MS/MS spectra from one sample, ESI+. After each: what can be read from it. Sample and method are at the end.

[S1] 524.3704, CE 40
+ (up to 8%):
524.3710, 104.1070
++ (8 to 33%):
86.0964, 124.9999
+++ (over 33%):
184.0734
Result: LPC 18:0, C26H54NO7P, [M+H]+; lysophosphatidylcholine by its class-specific fragments. The spectrum gives chain length, not branching or attachment site. Observed at 9.8 min.
Peak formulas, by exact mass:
- 86.0964: C5H12N+
- 104.1070: C5H14NO+
- 124.9999: C2H6O4P+
- 524.3710: C26H55NO7P+ (precursor)

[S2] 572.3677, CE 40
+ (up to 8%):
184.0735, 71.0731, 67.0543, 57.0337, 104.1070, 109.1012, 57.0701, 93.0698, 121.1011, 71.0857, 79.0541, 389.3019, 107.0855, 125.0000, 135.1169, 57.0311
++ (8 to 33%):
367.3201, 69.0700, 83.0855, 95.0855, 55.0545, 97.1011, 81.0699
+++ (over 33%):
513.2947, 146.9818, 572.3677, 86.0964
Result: Ion C28H56NNaO7P+, likely [M+Na]+ of C28H56NO7P; structure open. Class: Glycerophospholipids. Estimated probability 0.96. Observed at 9.9 min.
Peak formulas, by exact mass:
- 55.0545: C4H7+
- 57.0337: C3H5O+
- 57.0701: C4H9+
- 67.0543: C5H7+
- 69.0700: C5H9+
- 71.0857: C5H11+
- 79.0541: C6H7+
- 81.0699: C6H9+
- 83.0855: C6H11+
- 86.0964: C5H12N+
- 93.0698: C7H9+
- 95.0855: C7H11+
- 97.1011: C7H13+
- 104.1070: C5H14NO+
- 109.1012: C8H13+
- 121.1011: C9H13+
- 146.9818: C2H5NaO4P+
- 367.3201: C23H43O3+
- 513.2947: C25H47NaO7P+ (C3H9N lost)
- 572.3677: C28H56NNaO7P+ (precursor)

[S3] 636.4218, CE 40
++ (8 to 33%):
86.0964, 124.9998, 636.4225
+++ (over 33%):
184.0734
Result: Composition C32H63NO9P+; not identified further. Class: Glycerophospholipids. Estimated probability 0.99. Observed at 9.9 min.
Peak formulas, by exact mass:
- 86.0964: C5H12N+
- 124.9998: C2H6O4P+
- 636.4225: C32H63NO9P+ (precursor)

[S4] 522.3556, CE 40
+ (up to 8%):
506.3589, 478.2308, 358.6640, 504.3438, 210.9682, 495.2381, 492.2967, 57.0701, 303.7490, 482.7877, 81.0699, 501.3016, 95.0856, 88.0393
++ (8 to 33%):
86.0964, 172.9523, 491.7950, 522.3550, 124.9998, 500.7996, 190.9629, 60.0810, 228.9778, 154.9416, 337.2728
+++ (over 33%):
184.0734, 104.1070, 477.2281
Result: Level 3: LPC 18:1 | C26H52NO7P | [M+H]+. Double-bond position and branching are not determined. Observed at 9.9 min.
Peak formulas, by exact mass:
- 57.0701: C4H9+
- 60.0810: C3H10N+
- 86.0964: C5H12N+
- 104.1070: C5H14NO+
- 124.9998: C2H6O4P+
- 337.2728: C21H37O3+
- 504.3438: C26H51NO6P+ (H2O lost)
- 522.3550: C26H53NO7P+ (precursor)

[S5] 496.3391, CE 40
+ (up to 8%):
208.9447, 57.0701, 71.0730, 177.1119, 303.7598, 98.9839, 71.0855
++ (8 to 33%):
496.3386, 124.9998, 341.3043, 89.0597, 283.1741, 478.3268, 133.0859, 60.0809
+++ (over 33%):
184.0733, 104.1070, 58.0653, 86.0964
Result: Fragments are those of a lysophosphatidylcholine. Mass fits LPC 16:0, C24H50NO7P, as [M+H]+. Observed at 9.9 min.
Peak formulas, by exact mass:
- 57.0701: C4H9+
- 58.0653: C3H8N+
- 60.0809: C3H10N+
- 86.0964: C5H12N+
- 98.9839: H4O4P+
- 104.1070: C5H14NO+
- 124.9998: C2H6O4P+
- 341.3043: C21H41O3+
- 496.3386: C24H51NO7P+ (precursor)

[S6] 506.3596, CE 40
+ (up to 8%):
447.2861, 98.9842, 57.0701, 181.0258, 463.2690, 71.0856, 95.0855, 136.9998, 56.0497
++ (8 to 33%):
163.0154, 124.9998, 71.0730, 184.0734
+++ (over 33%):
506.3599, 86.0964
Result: Composition C26H53NO6P+; not identified further. Class: Glycerophospholipids. Estimated probability 1.00. Observed at 9.9 min.
Peak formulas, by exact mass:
- 57.0701: C4H9+
- 71.0856: C5H11+
- 86.0964: C5H12N+
- 95.0855: C7H11+
- 98.9842: H4O4P+
- 124.9998: C2H6O4P+
- 136.9998: C3H6O4P+
- 163.0154: C5H8O4P+
- 181.0258: C5H10O5P+
- 447.2861: C23H44O6P+ (C3H9N lost)
- 506.3599: C26H53NO6P+ (precursor)

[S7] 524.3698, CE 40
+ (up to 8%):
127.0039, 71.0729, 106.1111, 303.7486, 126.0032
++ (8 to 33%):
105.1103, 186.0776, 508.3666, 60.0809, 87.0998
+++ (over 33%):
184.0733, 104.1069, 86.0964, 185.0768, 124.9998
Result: LPC 18:0, C26H54NO7P, [M+H]+; lysophosphatidylcholine by its class-specific fragments. The spectrum gives chain length, not branching or attachment site. Observed at 9.9 min.
Peak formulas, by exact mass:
- 60.0809: C3H10N+
- 86.0964: C5H12N+
- 104.1069: C5H14NO+
- 124.9998: C2H6O4P+

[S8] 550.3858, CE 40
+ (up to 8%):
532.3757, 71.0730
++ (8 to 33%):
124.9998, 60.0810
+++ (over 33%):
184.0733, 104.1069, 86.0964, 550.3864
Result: Level 3: LPC 20:1 | C28H56NO7P | [M+H]+. Observed at 9.9 min.
Peak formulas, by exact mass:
- 60.0810: C3H10N+
- 86.0964: C5H12N+
- 104.1069: C5H14NO+
- 124.9998: C2H6O4P+
- 532.3757: C28H55NO6P+ (H2O lost)
- 550.3864: C28H57NO7P+ (precursor)

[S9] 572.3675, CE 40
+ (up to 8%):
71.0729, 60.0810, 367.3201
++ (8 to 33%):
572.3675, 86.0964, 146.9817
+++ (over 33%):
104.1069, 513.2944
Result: Ion C28H56NNaO7P+, likely [M+Na]+ of C28H56NO7P; structure open. Class: Glycerophospholipids. Estimated probability 0.99. Observed at 10.0 min.
Peak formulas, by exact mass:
- 86.0964: C5H12N+
- 104.1069: C5H14NO+
- 146.9817: C2H5NaO4P+
- 513.2944: C25H47NaO7P+ (C3H9N lost)
- 572.3675: C28H56NNaO7P+ (precursor)

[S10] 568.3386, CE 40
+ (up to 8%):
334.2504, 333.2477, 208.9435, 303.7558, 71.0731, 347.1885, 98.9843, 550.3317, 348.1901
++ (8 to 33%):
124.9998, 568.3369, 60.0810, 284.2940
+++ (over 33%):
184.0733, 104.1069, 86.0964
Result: LPC 22:6, C30H50NO7P, [M+H]+; lysophosphatidylcholine by its class-specific fragments. Observed at 10.0 min.
Peak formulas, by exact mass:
- 60.0810: C3H10N+
- 86.0964: C5H12N+
- 104.1069: C5H14NO+
- 124.9998: C2H6O4P+
- 284.2940: C18H38NO+
- 334.2504: C17H37NO3P+
- 568.3369: C30H51NO7P+ (precursor)

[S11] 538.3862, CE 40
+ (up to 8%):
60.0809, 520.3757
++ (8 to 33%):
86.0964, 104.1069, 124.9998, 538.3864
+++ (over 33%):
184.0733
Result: Level 3: LPC 19:0 | C27H56NO7P | [M+H]+. Observed at 10.0 min.
Peak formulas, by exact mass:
- 60.0809: C3H10N+
- 86.0964: C5H12N+
- 104.1069: C5H14NO+
- 124.9998: C2H6O4P+
- 538.3864: C27H57NO7P+ (precursor)

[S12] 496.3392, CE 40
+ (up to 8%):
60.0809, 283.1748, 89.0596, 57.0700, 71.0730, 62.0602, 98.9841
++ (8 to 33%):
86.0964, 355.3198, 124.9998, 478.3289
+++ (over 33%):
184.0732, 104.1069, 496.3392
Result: Composition C24H51NO7P+; not identified further. Class: Glycerophospholipids. Estimated probability 1.00. Observed at 10.0 min.
Peak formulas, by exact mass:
- 60.0809: C3H10N+
- 86.0964: C5H12N+
- 104.1069: C5H14NO+
- 124.9998: C2H6O4P+
- 355.3198: C22H43O3+
- 478.3289: C24H49NO6P+ (H2O lost)
- 496.3392: C24H51NO7P+ (precursor)

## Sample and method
Source: Homo sapiens
MS platform: Thermo Q Exactive HF-X Orbitrap
Sample metadata: material: monocytes (cultured cells); method: reversed phase C18, positive mode; treatment: beta-glucan; chromatography: Reversed phase; ACQUITY UPLC BEH C18 (100 x 2.1mm,1.7um); sample source: Cultured cells
Study: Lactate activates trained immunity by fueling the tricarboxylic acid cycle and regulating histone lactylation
